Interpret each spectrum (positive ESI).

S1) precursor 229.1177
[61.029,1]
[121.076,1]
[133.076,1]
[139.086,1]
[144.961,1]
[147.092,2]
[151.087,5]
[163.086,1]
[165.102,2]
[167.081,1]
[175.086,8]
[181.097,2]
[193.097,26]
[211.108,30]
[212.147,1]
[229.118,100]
C10H17N2O4+; most likely C10H16N2O4 as [M+H]+. No structure assigned. Likely class: Diazines. Retention 6.7 min.
Annotated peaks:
- 147.092 C9H11N2+ loss of CH6O4
- 151.087 C8H11N2O+ loss of C2H6O3
- 163.086 C9H11N2O+ loss of CH6O3
- 165.102 C9H13N2O+ loss of CH2O2 + H2O
- 175.086 C10H11N2O+ loss of 3 H2O
- 181.097 C9H13N2O2+ loss of CH4O2
- 193.097 C10H13N2O2+ loss of 2 H2O
- 211.108 C10H15N2O3+ loss of H2O
- 229.118 C10H17N2O4+ (precursor)

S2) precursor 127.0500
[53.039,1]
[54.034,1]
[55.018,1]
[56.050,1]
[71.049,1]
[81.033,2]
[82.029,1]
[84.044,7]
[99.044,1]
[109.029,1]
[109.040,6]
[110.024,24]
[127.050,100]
Putatively Thymine (C5H6N2O2, [M+H]+): Cc1cnc(O)nc1O. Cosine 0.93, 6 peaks. Retention 6.8 min.
Annotated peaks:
- 54.034 C3H4N+ loss of C2H3NO2
- 56.050 C3H6N+ loss of C2HNO2
- 82.029 C4H4NO+ loss of CH3NO
- 84.044 C4H6NO+ loss of HNCO
- 109.040 C5H5N2O+ loss of H2O
- 110.024 C5H4NO2+ loss of NH3
- 127.050 C5H7N2O2+ (precursor)

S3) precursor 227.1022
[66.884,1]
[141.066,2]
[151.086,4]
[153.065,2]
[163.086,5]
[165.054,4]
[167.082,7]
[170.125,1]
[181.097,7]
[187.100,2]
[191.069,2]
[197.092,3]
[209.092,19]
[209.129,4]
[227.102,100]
C10H15N2O4+; most likely C10H14N2O4 as [M+H]+. No structure assigned. Retention 7.0 min.
Annotated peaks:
- 141.066 C6H9N2O2+ loss of C4H6O2
- 151.086 C8H11N2O+ loss of C2H4O3
- 153.065 C7H9N2O2+ loss of C3H6O2
- 163.086 C9H11N2O+ loss of CH2O2 + H2O
- 165.054 C9H9O3+ loss of CH6N2O
- 167.082 C8H11N2O2+ loss of C2H4O2
- 181.097 C9H13N2O2+ loss of CH2O2
- 197.092 C9H13N2O3+ loss of CH2O
- 209.092 C10H13N2O3+ loss of H2O
- 227.102 C10H15N2O4+ (precursor)

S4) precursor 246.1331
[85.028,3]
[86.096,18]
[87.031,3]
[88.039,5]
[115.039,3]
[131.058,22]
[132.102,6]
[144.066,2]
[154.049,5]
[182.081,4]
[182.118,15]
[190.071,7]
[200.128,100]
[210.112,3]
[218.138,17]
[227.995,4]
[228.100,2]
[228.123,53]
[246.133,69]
Composition C11H20NO5+; not identified further. Likely class: Carboxylic acids and derivatives. Retention 6.8 min.
Annotated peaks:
- 86.096 C5H12N+
- 88.039 C3H6NO2+
- 132.102 C6H14NO2+
- 182.118 C10H16NO2+ loss of CH2O2 + H2O
- 190.071 C7H12NO5+ loss of C4H8
- 200.128 C10H18NO3+ loss of CH2O2
- 218.138 C10H20NO4+ loss of CO
- 228.123 C11H18NO4+ loss of H2O
- 246.133 C11H20NO5+ (precursor)

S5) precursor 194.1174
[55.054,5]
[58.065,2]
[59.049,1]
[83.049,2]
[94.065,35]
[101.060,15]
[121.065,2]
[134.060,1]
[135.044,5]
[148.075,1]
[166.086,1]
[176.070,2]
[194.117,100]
Composition C11H16NO2+; not identified further. Retention 6.7 min.
Possible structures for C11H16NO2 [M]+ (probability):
- 5-(2-methylpyridin-1-ium-1-yl)pentanoic acid, Cc1cccc[n+]1CCCCC(=O)O, p=30%
- 5-(4-methylpyridin-1-ium-1-yl)pentanoic acid, Cc1cc[n+](CCCCC(=O)O)cc1, p=22%
- Cc1ccc[n+](CCCCC(=O)O)c1 (in silico), p=4%
- other, p=44%
Annotated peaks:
- 55.054 C4H7+
- 58.065 C3H8N+
- 83.049 C5H7O+
- 94.065 C6H8N+
- 101.060 C5H9O2+ loss of C6H7N
- 121.065 C8H9O+ loss of C3H7NO
- 135.044 C8H7O2+ loss of C3H9N
- 194.117 C11H16NO2+ (precursor)

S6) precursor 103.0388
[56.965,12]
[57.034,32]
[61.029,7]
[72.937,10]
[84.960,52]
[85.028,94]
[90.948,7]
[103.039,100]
C4H7O3+; most likely C4H6O3 as [M+H]+. No structure assigned. Retention 6.7 min.
Possible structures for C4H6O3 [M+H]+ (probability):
- Acetoacetic acid, CC(=O)CC(=O)O, p=9%
- O=C1CC(O)CO1, p=6%
- 3,4-dihydroxybut-3-en-2-one, CC(=O)C(O)=CO, p=5%
- other, p=80%
Annotated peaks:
- 57.034 C3H5O+ loss of CH2O2
- 61.029 C2H5O2+ loss of C2H2O
- 85.028 C4H5O2+ loss of H2O
- 103.039 C4H7O3+ (precursor)

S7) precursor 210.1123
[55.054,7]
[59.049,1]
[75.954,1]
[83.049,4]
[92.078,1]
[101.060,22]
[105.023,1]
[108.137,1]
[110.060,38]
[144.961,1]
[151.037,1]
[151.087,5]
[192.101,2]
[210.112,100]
Composition C11H16NO3+; not identified further. Retention 7.0 min.
Annotated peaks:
- 55.054 C4H7+
- 83.049 C5H7O+
- 101.060 C5H9O2+
- 110.060 C6H8NO+
- 192.101 C11H14NO2+ loss of H2O
- 210.112 C11H16NO3+ (precursor)

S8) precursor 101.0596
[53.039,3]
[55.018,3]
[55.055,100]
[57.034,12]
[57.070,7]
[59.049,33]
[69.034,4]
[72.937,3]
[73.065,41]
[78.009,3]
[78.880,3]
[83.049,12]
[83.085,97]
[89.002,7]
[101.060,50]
C5H9O2+; most likely C5H8O2 as [M+H]+. No structure assigned. Retention 7.1 min.
Possible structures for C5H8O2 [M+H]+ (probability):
- Methyl methacrylate, C=C(C)C(=O)OC, p=13%
- Tiglic acid, CC=C(C)C(=O)O, p=5%
- other, p=82%
Annotated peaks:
- 55.055 C4H7+ loss of CH2O2
- 57.034 C3H5O+ loss of C2H4O
- 57.070 C4H9+ loss of CO2
- 59.049 C3H7O+ loss of C2H2O
- 69.034 C4H5O+ loss of CH4O
- 73.065 C4H9O+ loss of CO
- 83.049 C5H7O+ loss of H2O
- 101.060 C5H9O2+ (precursor)

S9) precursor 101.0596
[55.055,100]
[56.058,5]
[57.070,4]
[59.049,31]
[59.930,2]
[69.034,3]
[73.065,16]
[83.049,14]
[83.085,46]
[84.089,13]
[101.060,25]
C5H9O2+; most likely C5H8O2 as [M+H]+. No structure assigned. Retention 6.8 min.
Possible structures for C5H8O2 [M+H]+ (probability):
- Methyl methacrylate, C=C(C)C(=O)OC, p=26%
- Tiglic acid, CC=C(C)C(=O)O, p=5%
- other, p=69%
Annotated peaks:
- 55.055 C4H7+ loss of CH2O2
- 59.049 C3H7O+ loss of C2H2O
- 73.065 C4H9O+ loss of CO
- 83.049 C5H7O+ loss of H2O
- 101.060 C5H9O2+ (precursor)

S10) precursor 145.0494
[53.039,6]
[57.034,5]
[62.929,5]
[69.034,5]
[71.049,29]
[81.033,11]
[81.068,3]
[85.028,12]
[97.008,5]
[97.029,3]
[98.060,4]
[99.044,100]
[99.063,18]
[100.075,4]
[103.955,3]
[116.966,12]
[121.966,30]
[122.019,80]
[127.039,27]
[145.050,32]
Composition C6H9O4+; not identified further. Retention 6.9 min.
Annotated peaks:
- 53.039 C4H5+ loss of C2H4O4
- 57.034 C3H5O+ loss of C3H4O3
- 69.034 C4H5O+ loss of C2H4O3
- 71.049 C4H7O+ loss of C2H2O3
- 81.033 C5H5O+ loss of CH2O2 + H2O
- 85.028 C4H5O2+ loss of C2H4O2
- 99.044 C5H7O2+ loss of CH2O2
- 127.039 C6H7O3+ loss of H2O
- 145.050 C6H9O4+ (precursor)

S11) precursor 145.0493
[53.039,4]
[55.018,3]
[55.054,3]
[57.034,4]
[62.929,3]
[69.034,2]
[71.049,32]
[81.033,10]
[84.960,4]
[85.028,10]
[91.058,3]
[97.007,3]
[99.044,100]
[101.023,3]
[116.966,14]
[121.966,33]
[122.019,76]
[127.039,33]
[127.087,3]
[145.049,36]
Composition C6H9O4+; not identified further. Retention 6.7 min.
Annotated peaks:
- 57.034 C3H5O+ loss of C3H4O3
- 71.049 C4H7O+ loss of C2H2O3
- 81.033 C5H5O+ loss of CH2O2 + H2O
- 85.028 C4H5O2+ loss of C2H4O2
- 99.044 C5H7O2+ loss of CH2O2
- 127.039 C6H7O3+ loss of H2O
- 145.049 C6H9O4+ (precursor)

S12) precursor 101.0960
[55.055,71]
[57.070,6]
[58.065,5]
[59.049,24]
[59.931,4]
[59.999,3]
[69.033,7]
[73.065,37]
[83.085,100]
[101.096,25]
C6H13O+; most likely C6H12O as [M+H]+. No structure assigned. Retention 6.7 min.
Annotated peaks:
- 55.055 C4H7+ loss of C2H6O
- 57.070 C4H9+ loss of C2H4O
- 59.049 C3H7O+ loss of C3H6
- 73.065 C4H9O+ loss of C2H4
- 83.085 C6H11+ loss of H2O
- 101.096 C6H13O+ (precursor)

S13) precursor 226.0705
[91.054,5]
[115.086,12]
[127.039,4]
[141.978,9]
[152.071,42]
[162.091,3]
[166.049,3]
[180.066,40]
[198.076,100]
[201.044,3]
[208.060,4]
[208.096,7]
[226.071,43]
Composition C10H12NO5+; not identified further. Likely class: Carboxylic acids and derivatives. Retention 7.0 min.
Annotated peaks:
- 91.054 C7H7+
- 141.978 C4NO5+ loss of C6H12
- 152.071 C8H10NO2+ loss of C2H2O3
- 180.066 C9H10NO3+ loss of CH2O2
- 198.076 C9H12NO4+ loss of CO
- 226.071 C10H12NO5+ (precursor)

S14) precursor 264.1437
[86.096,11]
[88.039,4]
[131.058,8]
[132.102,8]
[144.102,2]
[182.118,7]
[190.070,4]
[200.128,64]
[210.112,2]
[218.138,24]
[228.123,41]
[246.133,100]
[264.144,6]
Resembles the [M+H]+ spectrum of a known compound (CC(C)CC(NC(C=O)C(O)C(O)C(O)CO)C(=O)O, m/z 294.1547); the precursor differs by -CH2O. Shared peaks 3, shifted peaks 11. So [M+H]+ of C11H21NO6. Treat the relationship as a lead only. Retention 6.8 min.
Annotated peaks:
- 86.096 C5H12N+
- 88.039 C3H6NO2+
- 132.102 C6H14NO2+
- 144.102 C7H14NO2+
- 182.118 C10H16NO2+ loss of CH6O4
- 190.070 C7H12NO5+ loss of C4H10O
- 200.128 C10H18NO3+ loss of CH2O2 + H2O
- 210.112 C11H16NO3+ loss of 3 H2O
- 218.138 C10H20NO4+ loss of CH2O2
- 228.123 C11H18NO4+ loss of 2 H2O
- 246.133 C11H20NO5+ loss of H2O
- 264.144 C11H22NO6+ (precursor)

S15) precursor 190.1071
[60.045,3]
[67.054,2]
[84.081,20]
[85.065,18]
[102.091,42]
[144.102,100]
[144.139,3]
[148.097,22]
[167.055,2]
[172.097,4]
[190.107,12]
Composition C8H16NO4+; not identified further. Retention 7.0 min.
Annotated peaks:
- 84.081 C5H10N+
- 85.065 C5H9O+
- 102.091 C5H12NO+ loss of C3H4O3
- 144.102 C7H14NO2+ loss of CH2O2
- 148.097 C6H14NO3+ loss of C2H2O
- 172.097 C8H14NO3+ loss of H2O
- 190.107 C8H16NO4+ (precursor)

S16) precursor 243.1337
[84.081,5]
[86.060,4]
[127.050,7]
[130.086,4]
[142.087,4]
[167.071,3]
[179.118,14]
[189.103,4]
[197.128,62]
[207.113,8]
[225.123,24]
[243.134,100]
Composition C11H19N2O4+; not identified further. Likely class: Carboxylic acids and derivatives. Retention 7.1 min.
Possible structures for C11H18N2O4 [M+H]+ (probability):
- O=C(NC1(C(=O)O)CCCC1)C1CC(O)CN1, p=20%
- Bicycloamid, CCCC1C(O)=NC2CCC(O)=NC2(O)C1O, p=3%
- other, p=77%
Annotated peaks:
- 84.081 C5H10N+
- 86.060 C4H8NO+
- 127.050 C5H7N2O2+
- 130.086 C6H12NO2+
- 142.087 C7H12NO2+
- 167.071 C9H11O3+ loss of C2H8N2O
- 179.118 C10H15N2O+ loss of CH2O2 + H2O
- 197.128 C10H17N2O2+ loss of CH2O2
- 207.113 C11H15N2O2+ loss of 2 H2O
- 225.123 C11H17N2O3+ loss of H2O
- 243.134 C11H19N2O4+ (precursor)

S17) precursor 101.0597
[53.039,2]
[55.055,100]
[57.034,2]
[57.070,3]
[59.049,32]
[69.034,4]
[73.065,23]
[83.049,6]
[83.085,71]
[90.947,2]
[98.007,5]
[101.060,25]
C5H9O2+; most likely C5H8O2 as [M+H]+. No structure assigned. Retention 6.9 min.
Possible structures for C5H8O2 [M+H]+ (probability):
- Methyl methacrylate, C=C(C)C(=O)OC, p=13%
- Tiglic acid, CC=C(C)C(=O)O, p=5%
- other, p=82%
Annotated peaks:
- 55.055 C4H7+ loss of CH2O2
- 59.049 C3H7O+ loss of C2H2O
- 73.065 C4H9O+ loss of CO
- 83.049 C5H7O+ loss of H2O
- 101.060 C5H9O2+ (precursor)

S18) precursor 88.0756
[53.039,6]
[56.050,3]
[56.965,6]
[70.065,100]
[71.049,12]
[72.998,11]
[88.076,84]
C4H10NO+; most likely C4H9NO as [M+H]+. No structure assigned. Retention 7.0 min.
Possible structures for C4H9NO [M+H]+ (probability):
- 3-iminobutan-2-ol, CC(=N)C(C)O, p=10%
- 4-iminobutan-2-ol, CC(O)CC=N, p=8%
- 4-iminobutan-1-ol, N=CCCCO, p=5%
- other, p=77%
Annotated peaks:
- 53.039 C4H5+ loss of H2O + NH3
- 70.065 C4H8N+ loss of H2O
- 71.049 C4H7O+ loss of NH3
- 88.076 C4H10NO+ (precursor)

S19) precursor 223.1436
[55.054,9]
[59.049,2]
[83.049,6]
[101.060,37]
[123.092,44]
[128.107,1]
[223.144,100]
Best ion formula, uncertain: C12H19N2O2+. Retention 7.0 min.
Annotated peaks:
- 55.054 C4H7+
- 83.049 C5H7O+
- 101.060 C5H9O2+
- 123.092 C7H11N2+
- 223.144 C12H19N2O2+ (precursor)

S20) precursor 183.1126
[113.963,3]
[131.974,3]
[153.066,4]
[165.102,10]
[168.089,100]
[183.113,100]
C9H15N2O2+; most likely C9H14N2O2 as [M+H]+. No structure assigned. Retention 6.7 min.
Annotated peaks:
- 153.066 C7H9N2O2+ loss of C2H6
- 165.102 C9H13N2O+ loss of H2O
- 168.089 C8H12N2O2+•
- 183.113 C9H15N2O2+ (precursor)

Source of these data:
Species: Homo sapiens
Preparation in this study: UHPLC-MS/MS on Vanquish with Q-Exactive Orbitrap, positive polarity, data-dependent MS2 with different intensity/exclusion settings (IE0, IE1, IE2); pooled reference materials.
Treatment: omnivore diet
Material: stool
Method: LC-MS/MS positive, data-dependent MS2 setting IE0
Extract: lyophilized
Study: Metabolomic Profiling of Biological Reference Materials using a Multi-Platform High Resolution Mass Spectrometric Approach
